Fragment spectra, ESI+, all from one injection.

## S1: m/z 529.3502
above 50% of base peak at m/z 329.2094 [C21H29O3+].
15-50% at m/z 87.0801 [C5H11O+] 273.1468 [C17H21O3+] 413.2662 [C26H37O4+].
4-15% at m/z 135.1159 [C10H15+] 139.0746 [C8H11O2+] 157.0852 [C8H13O3+] 177.1264 [C12H17O+] 228.1946 241.1214 [C16H17O2+] 287.1622 [C18H23O3+] 313.1416 [C19H21O4+] 313.1783 [C20H25O3+] 353.2099 [C23H29O3+] 357.2045 [C22H29O4+] 369.2054 [C23H29O4+] 381.2049 409.2736 455.2789 473.2884 [C28H41O6+ (C4H8 lost)].
below 4% at m/z 95.0850 111.0796 195.1376 199.1103 217.0855 231.1010 259.1682 297.1829 301.1781 315.1938 371.2581 437.2676 529.3472 [C32H49O6+ precursor].
ID: Composition C32H49O6+; not identified further. (p = 0.99). Eluted at 679 s.

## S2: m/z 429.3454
above 50% of base peak at m/z 429.3456 [C27H45N2O2+ precursor].
15-50% at m/z 356.2565 [C23H34NO2+ (C4H11N lost)] 412.3191 [C27H42NO2+ (NH3 lost)].
4-15% at m/z 174.0544 [C10H8NO2+] 191.0802 [C10H11N2O2+] 228.1951 [C13H26NO2+] 373.2835 [C23H37N2O2+ (C4H8 lost)].
below 4% at m/z 78.9256 81.0696 83.0852 95.0851 [C7H11+] 97.1007 109.1004 [C8H13+] 121.1011 175.1466 191.0488 191.0656 193.1577 [C13H21O+] 201.0923 208.7917 246.7729 263.2319 271.1324 299.8802 300.1926 328.2621 [C22H34NO+] 384.3242 [C26H42NO+ (CH3NO lost)] 393.8558.
ID: Ion formula probably C27H45N2O2+. (p = 0.81). Eluted at 682 s.

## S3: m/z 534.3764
above 50% of base peak at m/z 329.2092 [C21H29O3+] 359.2203 [C22H31O4+].
15-50% at m/z 229.1213 [C15H17O2+] 271.1313 [C17H19O3+] 273.1111 [C16H17O4+] 273.1470 [C17H21O3+] 285.1831 [C19H25O2+] 287.1262 [C17H19O4+] 299.1260 303.1572 [C18H23O4+] 327.1936 385.2719 [C25H37O3+] 405.2252 [C23H33O6+] 415.2825 [C26H39O4+].
4-15% at m/z 183.1370 [C11H19O2+] 205.0854 [C12H13O3+] 215.0702 [C13H11O3+] 217.0485 [C12H9O4+] 226.1792 [C13H24NO2+] 231.0643 [C13H11O4+] 253.1215 [C17H17O2+] 301.1773 329.1740 343.1892 349.1639 [C19H25O6+] 355.1898 361.1978 383.2577 411.2512 461.2867 [C27H41O6+ (C4H11N lost)].
below 4% at m/z 173.0590 217.0847 261.1472 305.1363 377.1862 447.3431.
ID: Likely formula C31H48O6 ([M+NH4]+, ion C31H52NO6+). (p = 0.94). Eluted at 683 s.

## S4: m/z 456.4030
above 50% of base peak at m/z 175.1474 [C13H19+] 228.1949 [C13H26NO2+].
15-50% at m/z 81.0696 [C6H9+] 83.0852 [C6H11+] 95.0852 [C7H11+] 97.1008 [C7H13+] 109.1008 [C8H13+] 193.1579 [C13H21O+] 200.1637 [C11H22NO2+] 211.1684 [C13H23O2+].
4-15% at m/z 85.0644 [C5H9O+] 86.0600 [C4H8NO+] 93.0698 [C7H9+] 105.0694 [C8H9+] 119.0849 [C9H11+] 121.1004 [C9H13+] 123.1163 [C9H15+] 133.1006 [C10H13+] 137.0958 [C9H13O+] 147.1163 [C11H15+] 149.1317 [C11H17+] 151.1469 [C11H19+] 226.1787 [C13H24NO2+] 229.1785 [C13H25O3+].
below 4% at m/z 97.0645 99.0800 107.0852 111.0795 111.1160 135.1165 163.1482 165.1264 183.1372 210.1850 212.1996 268.2297.
ID: Level 4: C27H54NO4+. Eluted at 685 s.

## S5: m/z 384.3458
above 50% of base peak at m/z 95.0851 [C7H11+] 175.1473 [C13H19+] 228.1947 [C13H26NO2+].
15-50% at m/z 81.0697 [C6H9+] 83.0853 [C6H11+] 97.1008 [C7H13+] 109.1006 [C8H13+] 119.0852 [C9H11+] 133.1005 [C10H13+] 193.1576 [C13H21O+] 211.1680 [C13H23O2+].
4-15% at m/z 93.0695 [C7H9+] 97.0643 [C6H9O+] 107.0849 [C8H11+] 111.0799 [C7H11O+] 111.1162 [C8H15+] 121.1004 [C9H13+] 123.0796 [C8H11O+] 123.1163 [C9H15+] 135.1162 [C10H15+] 137.0952 [C9H13O+] 147.1163 [C11H15+] 149.1320 [C11H17+] 151.1482 [C11H19+] 210.1837 [C13H24NO+] 229.1786 [C13H25O3+].
below 4% at m/z 79.0540 91.0539 99.0804 105.0693 125.0952 129.0904 151.1114 200.1634 212.2003 338.3396.
ID: Composition C23H46NO3+; not identified further. (p = 0.98). Eluted at 686 s.

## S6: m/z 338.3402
above 50% of base peak at m/z 83.0852 [C6H11+] 97.1008 [C7H13+] 338.3401 [C22H44NO+ precursor].
15-50% at m/z 81.0697 [C6H9+] 95.0851 [C7H11+] 97.0644 [C6H9O+] 107.0850 [C8H11+] 109.1008 [C8H13+] 111.1165 [C8H15+] 114.0906 [C6H12NO+] 121.1006 [C9H13+] 135.1162 [C10H15+] 149.1320 [C11H17+] 303.3025 [C22H39+ (H2O + NH3 lost)] 321.3136 [C22H41O+ (NH3 lost)].
4-15% at m/z 79.0540 [C6H7+] 85.1008 [C6H13+] 86.0596 [C4H8NO+] 93.0696 [C7H9+] 100.0753 [C5H10NO+] 111.0798 [C7H11O+] 123.1160 [C9H15+] 125.0954 [C8H13O+] 125.1320 [C9H17+] 128.1064 [C7H14NO+] 139.1111 [C9H15O+] 142.1222 [C8H16NO+] 156.1378 [C9H18NO+] 163.1476 [C12H19+] 177.1628 [C13H21+] 191.1790 299.0598.
below 4% at m/z 137.1322 [C10H17+] 153.1271 [C10H17O+] 184.1691 [C11H22NO+] 254.2463 [C16H32NO+ (C6H12 lost)].
ID: Composition C22H44NO+; not identified further. Likely class: Fatty Acyls. (p = 1.00). Eluted at 689 s.

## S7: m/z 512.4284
above 50% of base peak at m/z 214.1792 [C12H24NO2+].
15-50% at m/z 81.0696 [C6H9+] 95.0851 [C7H11+] 161.1318 [C12H17+] 179.1422 [C12H19O+] 197.1527 [C12H21O2+] 215.1634 [C12H23O3+].
4-15% at m/z 83.0853 [C6H11+] 85.0645 [C5H9O+] 93.0696 [C7H9+] 97.0645 [C6H9O+] 97.1009 [C7H13+] 105.0695 [C8H9+] 109.1007 [C8H13+] 119.0849 [C9H11+] 121.1008 [C9H13+] 133.1004 [C10H13+] 135.1162 [C10H15+] 137.1317 [C10H17+] 175.1474 [C13H19+] 193.1576 [C13H21O+] 196.1686 [C12H22NO+] 228.1946 [C13H26NO2+].
below 4% at m/z 91.0539 99.0798 107.0850 151.1472 211.1679 281.2462.
ID: Composition C30H58NO5+; not identified further. (p = 0.96). Eluted at 691 s.

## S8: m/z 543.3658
above 50% of base peak at m/z 329.2096 [C21H29O3+].
15-50% at m/z 101.0957 [C6H13O+] 413.2672 [C26H37O4+].
4-15% at m/z 139.0748 [C8H11O2+] 171.1008 [C9H15O3+] 177.1267 [C12H17O+] 241.1219 [C16H17O2+] 273.1472 [C17H21O3+] 313.1421 [C19H21O4+] 357.2040 [C22H29O4+] 369.2051 [C23H29O4+] 409.2728 [C27H37O3+] 543.3646 [C33H51O6+ precursor].
below 4% at m/z 327.1929 371.2571 381.2009 425.2640 455.2790.
ID: Composition C33H51O6+; not identified further. (p = 0.99). Eluted at 693 s.

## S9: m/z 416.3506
above 50% of base peak at m/z 210.1844 [C13H24NO+] 287.1990 [C19H27O2+] 304.2254 [C19H30NO2+].
15-50% at m/z 107.0487 [C7H7O+] 133.0642 [C9H9O+] 147.0798 [C10H11O+] 219.1738 [C15H23O+] 360.2884 [C23H38NO2+ (C4H8 lost)].
4-15% at m/z 163.1110 [C11H15O+] 173.0953 [C12H13O+] 187.1109 [C13H15O+] 269.1894.
below 4% at m/z 81.0698 95.0850 109.1008 157.0639 198.1843 416.3518 [C27H46NO2+ precursor].
ID: Composition C27H46NO2+; not identified further. (p = 0.97). Eluted at 694 s.

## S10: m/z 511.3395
above 50% of base peak at m/z 425.2663 [C27H37O4+ (C5H10O lost)].
15-50% at m/z 395.2566 [C26H35O3+] 399.2145 [C24H31O5+] 455.2767 [C28H39O5+ (C4H8 lost)].
4-15% at m/z 211.1106 [C15H15O+] 253.1209 [C17H17O2+] 283.1313 [C18H19O3+] 297.1831 [C20H25O2+] 311.1259 [C19H19O4+] 313.1414 [C19H21O4+] 327.1936 [C21H27O3+] 337.1776 [C22H25O3+] 339.1941 [C22H27O3+] 343.1524 [C20H23O5+] 367.1885 [C23H27O4+] 369.2041 [C23H29O4+] 427.2815 [C27H39O4+ (C5H8O lost)].
below 4% at m/z 213.1261 215.0691 241.1211 255.0638 267.1729 269.1157 271.1313 273.1467 285.1469 287.0898 287.1625 309.1817 321.1832 323.1988 339.2310 349.1785 371.2197 423.2501 511.3386 [C32H47O5+ precursor].
ID: Composition C32H47O5+; not identified further. (p = 0.96). Eluted at 695 s.

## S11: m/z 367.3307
above 50% of base peak at m/z 367.3319 [C22H43N2O2+ precursor].
15-50% at m/z 81.0698 [C6H9+] 95.0853 [C7H11+] 332.2943 [C22H38NO+ (H2O + NH3 lost)] 333.2776 349.3199 [C22H41N2O+ (H2O lost)].
4-15% at m/z 83.0854 [C6H11+] 93.0695 [C7H9+] 97.1010 [C7H13+] 107.0851 [C8H11+] 109.1009 [C8H13+] 119.0851 [C9H11+] 121.1009 [C9H13+] 123.1167 [C9H15+] 208.1684 [C13H22NO+] 350.3028 [C22H40NO2+ (NH3 lost)].
below 4% at m/z 79.0538 [C6H7+] 85.1008 [C6H13+] 94.0639 [C6H8N+] 110.1447 133.1006 [C10H13+] 135.1166 [C10H15+] 163.9749 225.1954 [C13H25N2O+] 352.1819.
ID: Composition C22H43N2O2+; not identified further. (p = 0.99). Eluted at 704 s.

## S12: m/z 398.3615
above 50% of base peak at m/z 83.0853 [C6H11+] 95.0851 [C7H11+] 109.1007 [C8H13+] 163.1474 [C12H19+] 181.1579 [C12H21O+] 183.1735 [C12H23O+] 198.1844 [C12H24NO+] 216.1951 [C12H26NO2+].
15-50% at m/z 81.0697 [C6H9+] 85.1011 [C6H13+] 97.1007 [C7H13+] 107.0850 [C8H11+] 199.1682 [C12H23O2+].
4-15% at m/z 85.0646 [C5H9O+] 93.0696 [C7H9+] 97.0646 [C6H9O+] 111.0799 [C7H11O+] 114.0908 [C6H12NO+] 121.1006 [C9H13+] 123.1162 [C9H15+] 125.0958 [C8H13O+] 135.1162 [C10H15+] 165.1626 [C12H21+] 201.1839 [C12H25O2+] 214.1791 [C12H24NO2+] 226.1796 [C13H24NO2+] 228.1955 [C13H26NO2+] 398.3613 [C24H48NO3+ precursor].
below 4% at m/z 79.0541 100.0753 111.1160 128.1067 137.1312 161.1312 179.1430 215.1630.
ID: Likely formula C24H47NO3 ([M+H]+, ion C24H48NO3+). Likely class: Fatty Acyls. (p = 0.95). Eluted at 705 s.
Chance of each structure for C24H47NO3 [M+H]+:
12-(dodecanoylamino)dodecanoic acid, CCCCCCCCCCCC(=O)NCCCCCCCCCCCC(=O)O (0.13)
CCCCCCCCCCCC(=O)OC(CCCCCCCCC)CC(N)=O (in silico) (0.08)
something else (0.79)

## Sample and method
Acquired on: Q Exactive
Study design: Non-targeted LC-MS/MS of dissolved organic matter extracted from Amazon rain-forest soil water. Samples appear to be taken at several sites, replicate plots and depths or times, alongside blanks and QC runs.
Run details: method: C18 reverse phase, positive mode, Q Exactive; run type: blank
Dataset: Soil DOM
Repository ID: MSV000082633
